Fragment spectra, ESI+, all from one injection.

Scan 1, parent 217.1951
55.0551=27.7% [C4H7+ (loss of C12H18)]|67.0551=70.3% [C5H7+ (loss of C11H18)]
69.0707=27.4% [C5H9+ (loss of C11H16)]|79.0550=91.9% [C6H7+ (loss of C10H18)]
81.0707=100.0% [C6H9+ (loss of C10H16)]|83.0863=21.1% [C6H11+ (loss of C10H14)]
91.0550=63.7% [C7H7+ (loss of C9H18)]|93.0706=92.7% [C7H9+ (loss of C9H16)]
95.0863=58.8% [C7H11+ (loss of C9H14)]|105.0706=34.1% [C8H9+ (loss of C8H16)]
107.0862=81.8% [C8H11+ (loss of C8H14)]|109.1017=23.7% [C8H13+ (loss of C8H12)]
117.0704=37.1% [C9H9+ (loss of C7H16)]|119.0860=21.7% [C9H11+ (loss of C7H14)]
121.1016=97.0% [C9H13+ (loss of C7H12)]|123.1173=30.4% [C9H15+ (loss of C7H10)]
131.0859=46.3% [C10H11+ (loss of C6H14)]|135.1174=66.7% [C10H15+ (loss of C6H10)]
145.1017=30.9% [C11H13+ (loss of C5H12)]|149.1331=40.5% [C11H17+ (loss of C5H8)]
163.1487=24.9% [C12H19+ (loss of C4H6)]|201.1648=51.2% [C15H21+ (loss of CH4)]
-> The ion is C16H25+. RT 11 s.

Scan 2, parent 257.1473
74.0972=13.2% [C4H12N+ (loss of C6H10NNaO4)]|140.0685=100.0% [C5H11NNaO2+ (loss of C5H11NO2)]
257.1475=12.6% [C10H22N2NaO4+ (precursor)]
-> The ion is C10H22N2NaO4+. Likely class: Carboxylic acids and derivatives. RT 15 s.

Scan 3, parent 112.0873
56.9657=4.2%|68.0503=4.2% [C4H6N+ (loss of CH4N2)]
75.0105=3.9%|83.0611=7.9% [C4H7N2+ (loss of CH3N)]
84.0157=12.2%|84.0815=2.4%
93.0210=4.9%|95.0247=2.6%
95.0611=100.0% [C5H7N2+ (loss of NH3)]|112.0875=25.3% [C5H10N3+ (precursor)]
-> Best structure, with high confidence: Histamine, NCCc1c[nH]cn1 (C5H9N3, [M+H]+). Likely class: Organonitrogen compounds. RT 18 s.
Possible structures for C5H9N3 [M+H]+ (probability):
Histamine, NCCc1c[nH]cn1 (0.94)
something else (0.06)

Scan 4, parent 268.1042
86.0972=2.2%|118.0868=4.4%
136.0622=100.0% [C5H6N5+ protonated adenine]|137.0463=16.7% [C5H5N4O+ (loss of C5H9NO3)]
169.9863=9.2%|181.0050=2.6%
268.1040=12.3% [C10H14N5O4+ (precursor)]
-> Best structure, with high confidence: Adenosine, Nc1ncnc2c1ncn2C1OC(CO)C(O)C1O (C10H13N5O4, [M+H]+). Likely class: Purine nucleosides. RT 21 s.
Possible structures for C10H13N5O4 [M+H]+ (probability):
Adenosine, Nc1ncnc2c1ncn2C1OC(CO)C(O)C1O (0.90)
something else (0.10)

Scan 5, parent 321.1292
60.0817=4.7% [C3H10N+]|84.0815=100.0% [C5H10N+]
85.0291=27.6% [C4H5O2+]|86.0972=16.3% [C5H12N+]
110.0719=7.5%|112.0763=3.0%
129.0189=5.3% [C5H5O4+ (loss of C7H16N2O4)]|129.1027=3.1%
130.0867=22.9% [C6H12NO2+ (loss of C6H9NO6)]|145.0501=3.2%
147.1131=19.9% [C6H15N2O2+ (loss of C6H6O6)]|157.0977=4.2% [C7H13N2O2+ (loss of C5H8O6)]
164.9303=9.5%|194.0817=2.9%
204.1236=29.8% [C9H18NO4+ (loss of C3H3NO4)]|212.0921=4.7% [C10H14NO4+ (loss of C2H7NO4)]
240.0871=4.6% [C11H14NO5+ (loss of CH7NO3)]|257.1142=7.4% [C11H17N2O5+ (loss of CH2O2 + H2O)]
258.0985=5.3% [C11H16NO6+ (loss of CH5NO2)]|275.1244=4.0% [C11H19N2O6+ (loss of CH2O2)]
303.1185=6.7%|321.1297=38.1% [C12H21N2O8+ (precursor)]
-> Ion C12H21N2O8+, likely [M+H]+ of C12H20N2O8; structure open. Likely class: Carboxylic acids and derivatives. RT 27 s.
Possible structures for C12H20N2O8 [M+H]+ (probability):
NC(CCCCNC(=O)C(O)(CC(=O)O)CC(=O)O)C(=O)O (0.18)
NCCCCC(NC(=O)C(O)(CC(=O)O)CC(=O)O)C(=O)O (in silico) (0.04)
NCCCCC(N)C(=O)OC(=O)CC(O)(CC(=O)O)C(=O)O (0.04)
something else (0.74)

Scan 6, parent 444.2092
55.0552=6.8% [C4H7+]|70.0660=96.9% [C4H8N+]
72.0816=100.0% [C4H10N+]|86.0972=2.2%
88.0401=8.0% [C3H6NO2+]|125.0715=13.4% [C6H9N2O+]
133.0614=7.5% [C4H9N2O3+]|152.0571=4.6%
167.0825=6.3% [C8H11N2O2+]|169.1337=10.6% [C9H17N2O+]
171.0771=4.8% [C7H11N2O3+]|185.0928=30.3% [C8H13N2O3+]
196.0610=14.9% [C9H10NO4+]|213.0877=25.8% [C9H13N2O4+]
232.1302=9.8% [C9H18N3O4+]|278.8708=2.2%
294.1451=4.0%|296.8838=2.4%
312.1561=33.7% [C14H22N3O5+ (loss of C4H8N2O3)]|329.1826=2.9%
427.1801=3.0%|444.2102=17.3% [C18H30N5O8+ (precursor)]
-> Ion C18H30N5O8+, likely [M+H]+ of C18H29N5O8; structure open. Likely class: Polypeptides. RT 30 s.
Possible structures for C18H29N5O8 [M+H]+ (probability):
CC(C)C(NC(=O)C1CCCN1C(=O)C(N)CC(=O)O)C(=O)NC(CC(N)=O)C(=O)O (in silico) (0.18)
something else (0.82)

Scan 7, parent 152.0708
56.9657=2.1%|59.0500=7.2% [C3H7O+ (loss of C5H3NO)]
79.0550=3.6%|92.9008=19.0%
96.0814=2.1%|106.0659=2.9%
107.0498=100.0% [C7H7O+ (loss of CH3NO)]|107.9606=3.5%
109.0654=2.4%|110.0607=8.7% [C6H8NO+ (loss of C2H2O)]
110.9117=2.2%|114.9714=3.1%
120.0450=24.7% [C7H6NO+ (loss of CH4O)]|124.0762=2.8%
128.9870=16.9%|129.0204=4.2%
133.9272=8.2%|134.0607=11.3% [C8H8NO+ (loss of H2O)]
152.0710=63.7% [C8H10NO2+ (precursor)]
-> The ion is C8H10NO2+. RT 45 s.

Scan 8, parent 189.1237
69.0708=6.3% [C5H9+ (loss of C3H8N2O3)]|72.0816=3.4%
75.0561=5.6% [C2H7N2O+ (loss of C6H10O2)]|86.0972=100.0% [C5H12N+ (loss of C3H5NO3)]
88.9534=5.3%|91.0549=9.1% [C7H7+ (loss of CH10N2O3)]
105.0707=7.8%|107.0860=3.5%
118.9498=9.1%|119.0860=6.2%
119.9578=5.3%|120.9655=18.0%
121.9732=10.3%|132.1024=41.8% [C6H14NO2+ (loss of C2H3NO)]
133.1016=4.6%|136.9603=5.8%
137.9872=5.7%|142.9820=5.3%
143.1184=32.7% [C7H15N2O+ (loss of CH2O2)]|165.9823=7.5%
170.9146=11.0%|189.1266=6.5% [C8H17N2O3+ (precursor)]
-> Ion C8H17N2O3+, likely [M+H]+ of C8H16N2O3; structure open. Likely class: Carboxylic acids and derivatives. RT 46 s.
Possible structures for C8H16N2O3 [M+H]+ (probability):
Gly-Ile, CCC(C)C(NC(=O)CN)C(=O)O (0.08)
Gly-Leu, CC(C)CC(NC(=O)CN)C(=O)O (0.07)
something else (0.85)

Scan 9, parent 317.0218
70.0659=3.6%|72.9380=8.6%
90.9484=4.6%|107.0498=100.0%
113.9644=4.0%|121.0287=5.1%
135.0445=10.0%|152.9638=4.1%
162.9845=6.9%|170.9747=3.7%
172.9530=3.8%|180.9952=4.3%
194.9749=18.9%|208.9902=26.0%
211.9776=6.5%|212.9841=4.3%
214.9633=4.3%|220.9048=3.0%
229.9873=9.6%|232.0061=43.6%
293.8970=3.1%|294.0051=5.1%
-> Not annotated. RT 59 s.

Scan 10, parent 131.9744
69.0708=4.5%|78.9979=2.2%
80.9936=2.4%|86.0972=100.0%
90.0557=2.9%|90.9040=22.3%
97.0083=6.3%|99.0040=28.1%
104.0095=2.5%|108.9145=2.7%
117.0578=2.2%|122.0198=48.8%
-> No confident match or formula. RT 74 s.

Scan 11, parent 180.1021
56.9657=4.0%|84.9605=3.2%
93.0706=2.8%|103.0549=5.3% [C8H7+ (loss of C2H7NO2)]
105.0342=11.7% [C7H5O+ (loss of C3H9NO)]|120.0813=100.0% [C8H10N+ (loss of C2H4O2)]
121.0655=4.9% [C8H9O+ (loss of C2H5NO)]|126.0190=4.2%
133.9755=2.2%|156.9757=4.4%
163.0387=2.5%|174.9851=12.3%
180.1005=8.0%
-> Ion C10H14NO2+, likely [M+H]+ of C10H13NO2; structure open. RT 115 s.
Possible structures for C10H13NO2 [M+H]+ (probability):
Methyl l-phenylalaninate, COC(=O)C(N)Cc1ccccc1 (0.27)
something else (0.73)

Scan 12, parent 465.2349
56.0503=2.7%|70.0660=100.0% [C4H8N+]
72.0816=4.8% [C4H10N+]|74.0608=9.9% [C3H8NO+]
84.0451=2.8%|84.0815=4.1% [C5H10N+]
86.0972=4.7% [C5H12N+]|110.0719=6.8% [C5H8N3+]
120.0674=4.6%|120.0813=29.1% [C8H10N+]
129.1026=2.1%|171.1133=7.9% [C8H15N2O2+]
185.0926=3.3%|199.1085=5.4% [C9H15N2O3+]
203.1034=10.0% [C8H15N2O4+]|217.1344=8.7% [C13H17N2O+]
221.1137=7.9% [C8H17N2O5+]|245.1292=9.9% [C14H17N2O2+]
318.1664=12.0% [C13H24N3O6+ (loss of C9H9NO)]|346.1769=5.9% [C18H24N3O4+ (loss of C4H9NO3)]
447.2241=3.1%|465.2354=25.0% [C22H33N4O7+ (precursor)]
-> Ion C22H33N4O7+, likely [M+H]+ of C22H32N4O7; structure open. Likely class: Polypeptides. RT 130 s.
Possible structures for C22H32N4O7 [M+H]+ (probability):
CC(O)C(NC(=O)C(NC(=O)C1CCCN1C(=O)C(N)Cc1ccccc1)C(C)O)C(=O)O (in silico) (0.20)
something else (0.80)

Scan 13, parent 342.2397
70.0660=100.0% [C4H8N+]|86.0971=18.6% [C5H12N+]
91.0550=9.8%|103.0549=3.3%
118.0656=3.0%|121.0290=8.3%
130.0656=3.2%|142.0616=3.4%
172.0872=3.2%|183.1497=9.3% [C10H19N2O+ (loss of C7H13NO3)]
190.0985=2.3%|200.0823=10.7%
201.0901=3.8%|202.0982=3.9%
211.1447=11.7% [C11H19N2O2+ (loss of C6H13NO2)]|229.1552=51.1% [C11H21N2O3+ (loss of C6H11NO)]
234.0877=3.1%|292.1076=3.0%
297.1240=6.0%|310.1189=4.9%
342.2390=23.1% [C17H32N3O4+ (precursor)]
-> [M+H]+ of C17H31N3O4. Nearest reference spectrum diprotin A, CCC(C)C(N)C(=O)N1CCCC1C(=O)NC(C(=O)O)C(C)CC; the fit is partial, so an isomer is as likely. Class: Carboxylic acids and derivatives. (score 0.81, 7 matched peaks). RT 140 s.

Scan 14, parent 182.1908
55.0551=8.4% [C4H7+ (loss of C8H17N)]|55.9463=1.0%
83.0863=17.9% [C6H11+ (loss of C6H13N)]|96.9725=1.1%
100.1127=17.2% [C6H14N+ (loss of C6H10)]|112.9672=3.8%
117.9460=1.1%|130.9778=0.8%
136.0763=0.8%|140.9620=1.1%
158.9726=1.4%|165.0564=1.3%
182.1909=100.0% [C12H24N+ (precursor)]
-> The ion is C12H24N+. Likely class: Organonitrogen compounds. RT 143 s.

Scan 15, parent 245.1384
55.0188=4.5% [C3H3O+ (loss of C9H18O4)]|55.0551=53.8% [C4H7+ (loss of C8H14O5)]
57.0344=18.6% [C3H5O+ (loss of C9H16O4)]|67.0551=16.0% [C5H7+ (loss of C7H14O5)]
69.0342=6.7% [C4H5O+ (loss of C8H16O4)]|69.0705=6.2% [C5H9+ (loss of C7H12O5)]
70.0660=4.2%|79.0550=14.6% [C6H7+ (loss of C6H14O5)]
81.0707=13.1% [C6H9+ (loss of C6H12O5)]|83.0863=32.1% [C6H11+ (loss of C6H10O5)]
86.0971=9.2%|93.0705=7.3% [C7H9+ (loss of C5H12O5)]
97.1019=79.2% [C7H13+ (loss of C5H8O5)]|107.0862=20.8% [C8H11+ (loss of C4H10O5)]
120.0813=7.5%|125.0966=63.1% [C8H13O+ (loss of C4H8O4)]
135.0807=6.7% [C9H11O+ (loss of C3H10O4)]|143.1071=5.8% [C8H15O2+ (loss of C4H6O3)]
171.1023=18.6% [C9H15O3+ (loss of C3H6O2)]|189.1128=66.9% [C9H17O4+ (loss of C3H4O)]
227.1281=29.2%|245.1388=100.0% [C12H21O5+ (precursor)]
-> C12H21O5+ fits the precursor and fragments; [M+H]+ of C12H20O5. Structure not assigned. RT 144 s.

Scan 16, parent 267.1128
91.0550=52.9% [C7H7+ (loss of C9H8N2O2)]|120.0449=3.1%
120.0811=2.4%|121.0289=4.5% [C7H5O2+ (loss of C9H10N2)]
122.0606=15.8% [C7H8NO+ (loss of C9H7NO)]|130.0656=2.0%
132.0451=3.0%|134.0605=5.4% [C8H8NO+ (loss of C8H7NO)]
149.0714=19.9% [C8H9N2O+ (loss of C8H6O)]|164.0170=5.4%
173.0718=4.2% [C10H9N2O+ (loss of C6H6O)]|176.0585=3.0%
184.0751=2.5%|249.1028=43.1% [C16H13N2O+ (loss of H2O)]
250.1106=88.9% [C16H14N2O+•]|267.1130=100.0% [C16H15N2O2+ (precursor)]
-> Ion C16H15N2O2+, likely [M+H]+ of C16H14N2O2; structure open. RT 144 s.

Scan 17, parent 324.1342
91.0549=18.4% [C7H7+]|107.0498=69.9% [C7H7O+]
113.0603=14.1% [C6H9O2+]|118.0657=24.1% [C8H8N+]
120.0449=26.2% [C7H6NO+]|143.0608=15.6% [C9H7N2+ (loss of C9H11NO3)]
145.0765=17.5% [C9H9N2+ (loss of C9H9NO3)]|146.0604=12.8% [C9H8NO+ (loss of C9H10N2O2)]
157.0765=10.9% [C10H9N2+ (loss of C8H9NO3)]|162.1030=14.6% [C9H12N3+ (loss of C9H6O3)]
184.0875=29.5% [C11H10N3+ (loss of C7H8O3)]|190.0620=10.2% [C9H8N3O2+ (loss of C9H10O)]
212.0824=88.4% [C12H10N3O+ (loss of C6H8O2)]|218.0928=23.2% [C11H12N3O2+ (loss of C7H6O)]
219.0767=15.2% [C11H11N2O3+ (loss of C7H7N)]|233.0800=34.2% [C11H11N3O3+•]
279.1130=15.4%|281.1281=10.3%
292.1086=25.3% [C17H14N3O2+ (loss of CH4O)]|306.1245=12.9% [C18H16N3O2+ (loss of H2O)]
307.1078=12.5%|324.1348=100.0% [C18H18N3O3+ (precursor)]
-> The ion is C18H18N3O3+. RT 145 s.

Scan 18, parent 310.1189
59.0500=7.9% [C3H7O+]|91.0550=100.0% [C7H7+]
120.0448=3.1%|122.0607=4.2% [C7H8NO+ (loss of C10H8N2O2)]
148.0400=2.3%|163.0871=50.2% [C9H11N2O+ (loss of C8H5NO2)]
175.0509=2.8%|192.0774=16.2% [C9H10N3O2+ (loss of C8H6O)]
250.1784=6.4%|278.1299=2.8%
-> Best ion formula, uncertain: C17H16N3O3+. RT 147 s.

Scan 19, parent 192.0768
69.9839=3.3%|69.9880=4.3%
73.0656=2.3%|91.0549=2.2%
95.0499=5.3% [C6H7O+ (loss of C3H3N3O)]|101.0604=2.3%
120.0450=3.4%|121.0288=7.3% [C7H5O2+ (loss of C2H5N3)]
122.0606=63.6% [C7H8NO+ (loss of C2H2N2O)]|132.0454=8.5% [C8H6NO+ (loss of CH4N2O)]
132.0683=2.5%|133.0523=3.3%
137.0181=2.2%|146.0602=4.7%
148.0398=95.0% [C8H6NO2+ (loss of CH4N2)]|149.0714=100.0% [C8H9N2O+ (loss of HNCO)]
150.0555=9.9% [C8H8NO2+ (loss of CH2N2)]|150.0915=3.8%
164.0703=2.7%|168.9783=2.9%
175.0508=95.7% [C9H7N2O2+ (loss of NH3)]|192.0774=20.5% [C9H10N3O2+ (precursor)]
-> Best ion formula, uncertain: C9H10N3O2+. RT 150 s.

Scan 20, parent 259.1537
55.0187=5.3%|55.0551=65.1% [C4H7+]
57.0344=22.5% [C3H5O+]|67.0551=20.7% [C5H7+ (loss of C8H16O5)]
69.0344=7.0% [C4H5O+ (loss of C9H18O4)]|69.0707=12.5% [C5H9+ (loss of C8H14O5)]
79.0550=25.3% [C6H7+ (loss of C7H16O5)]|81.0706=21.6% [C6H9+ (loss of C7H14O5)]
83.0863=37.7% [C6H11+ (loss of C7H12O5)]|93.0706=8.8% [C7H9+ (loss of C6H14O5)]
97.1019=94.0% [C7H13+ (loss of C6H10O5)]|107.0862=35.9% [C8H11+ (loss of C5H12O5)]
109.1019=4.9%|125.0966=93.8% [C8H13O+ (loss of C5H10O4)]
135.0809=16.9% [C9H11O+ (loss of C4H12O4)]|153.0914=13.6% [C9H13O2+ (loss of C4H10O3)]
157.1227=6.6% [C9H17O2+ (loss of C4H6O3)]|171.1022=17.8%
185.1176=5.2% [C10H17O3+ (loss of C3H6O2)]|189.1128=45.2%
203.1285=48.3% [C10H19O4+ (loss of C3H4O)]|259.1544=100.0% [C13H23O5+ (precursor)]
-> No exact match. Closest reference: Diethyl 2-methyl-3-oxosuccinate, CCOC(=O)C(=O)C(C)C(=O)OCC ([M+H]+ 203.0914), shifted by +56.0626 (+C4H8). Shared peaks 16, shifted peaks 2. So [M+H]+ of C13H22O5. The formula is firmer than the structure. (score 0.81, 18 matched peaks). RT 152 s.

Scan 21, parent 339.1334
91.0549=2.2%|107.0498=36.6% [C7H7O+]
131.0496=21.4% [C9H7O+]|132.0450=2.2%
134.0603=2.9%|141.0300=42.0% [C5H5N2O3+ (loss of C14H14O)]
217.0617=2.1%|219.0771=74.1% [C11H11N2O3+ (loss of C8H8O)]
233.0926=100.0% [C12H13N2O3+ (loss of C7H6O)]
-> Ion C19H19N2O4+, likely [M+H]+ of C19H18N2O4; structure open. RT 154 s.

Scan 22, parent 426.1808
91.0550=9.8% [C7H7+]|107.0498=30.4% [C7H7O+]
115.0549=2.9% [C9H7+]|119.0497=6.0% [C8H7O+]
120.0560=3.4% [C6H6N3+]|136.0761=2.6%
146.0604=5.6% [C9H8NO+]|169.0766=5.4% [C11H9N2+]
171.0924=2.5%|196.0876=2.5%
198.1033=17.6% [C12H12N3+]|213.0899=3.8%
225.0900=2.4%|226.0981=9.8% [C13H12N3O+]
236.1075=5.4% [C16H14NO+ (loss of C10H10N2O2)]|238.0975=2.4%
241.0853=12.0% [C13H11N3O2+•]|287.1181=4.8%
304.1445=7.0%|315.1131=4.7%
332.1399=65.9% [C20H18N3O2+ (loss of C6H6O)]|426.1824=100.0% [C26H24N3O3+ (precursor)]
-> Ion C26H24N3O3+, likely [M+H]+ of C26H23N3O3; structure open. RT 154 s.
Possible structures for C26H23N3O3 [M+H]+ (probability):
Oc1ccc(Cc2nc3n(c2O)CC(c2ccc(O)cc2)N=C3Cc2ccccc2)cc1 (0.47)
something else (0.53)

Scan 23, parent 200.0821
79.0550=1.2%|81.0454=1.0%
105.0340=1.9% [C7H5O+ (loss of C4H5N3)]|106.0405=1.9% [C5H4N3+ (loss of C6H6O)]
106.0657=2.4% [C7H8N+ (loss of C4H2N2O)]|107.0496=4.1% [C7H7O+ (loss of C4H3N3)]
119.0495=2.7% [C8H7O+ (loss of C3H3N3)]|120.0447=1.2%
122.0605=1.8%|131.0497=1.1%
132.0447=45.3% [C8H6NO+ (loss of C3H4N2)]|133.0525=21.6% [C8H7NO+•]
134.0603=4.0% [C8H8NO+ (loss of C3H2N2)]|146.0603=20.2% [C9H8NO+ (loss of C2H2N2)]
148.0757=1.3%|155.0607=1.9% [C10H7N2+ (loss of CH3NO)]
156.0446=1.6%|160.0634=6.6% [C9H8N2O+•]
172.0872=1.5%|173.0713=44.0% [C10H9N2O+ (loss of HCN)]
183.0556=4.9% [C11H7N2O+ (loss of NH3)]|200.0822=100.0% [C11H10N3O+ (precursor)]
-> The ion is C11H10N3O+. RT 158 s.

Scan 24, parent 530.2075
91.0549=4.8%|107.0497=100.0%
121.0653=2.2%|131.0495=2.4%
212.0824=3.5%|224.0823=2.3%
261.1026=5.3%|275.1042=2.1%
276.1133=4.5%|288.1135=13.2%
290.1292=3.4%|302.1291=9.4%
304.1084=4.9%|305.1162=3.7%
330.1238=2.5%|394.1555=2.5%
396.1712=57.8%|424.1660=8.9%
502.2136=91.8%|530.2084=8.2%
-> Unknown. RT 164 s.

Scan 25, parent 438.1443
91.0549=6.3% [C7H7+]|107.0498=14.9% [C7H7O+]
119.0496=5.9% [C8H7O+]|120.0448=4.2% [C7H6NO+]
132.0448=3.5% [C8H6NO+]|134.0605=12.2% [C8H8NO+]
155.0611=3.7% [C10H7N2+]|175.0740=3.4%
214.0616=7.8% [C11H8N3O2+]|220.0768=2.9% [C15H10NO+]
222.0917=18.6% [C15H12NO+]|238.0614=5.6%
249.1025=4.7%|261.1028=6.8% [C17H13N2O+ (loss of C9H7NO3)]
271.0874=3.4% [C18H11N2O+ (loss of C8H9NO3)]|276.1128=3.1%
288.1135=11.9%|316.1086=14.6% [C19H14N3O2+ (loss of C7H6O2)]
365.1294=5.4% [C24H17N2O2+ (loss of C2H3NO2)]|382.1560=9.9% [C24H20N3O2+ (loss of C2O2)]
410.1510=35.6% [C25H20N3O3+ (loss of CO)]|438.1457=100.0% [C26H20N3O4+ (precursor)]
-> Ion C26H20N3O4+, likely [M+H]+ of C26H19N3O4; structure open. RT 165 s.
Possible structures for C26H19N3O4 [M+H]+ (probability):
O=C1C(=Cc2ccc(O)cc2)N=C2C(Cc3cccc(O)c3)=NC(c3ccc(O)cc3)=CN12 (in silico) (0.06)
O=C1C(=Cc2ccc(O)c(O)c2)N=C2C(Cc3ccccc3)=NC(c3ccc(O)cc3)=CN12 (in silico) (0.06)
something else (0.88)

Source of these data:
Organism or sample type: Mus musculus
Instrument: Q Exactive Plus
Treatment: uninfected control
Health: healthy
Latitude and longitude as deposited: 35.19 N, 97.44 W
Method: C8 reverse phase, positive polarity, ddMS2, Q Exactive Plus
Material: lung tissue
Extract: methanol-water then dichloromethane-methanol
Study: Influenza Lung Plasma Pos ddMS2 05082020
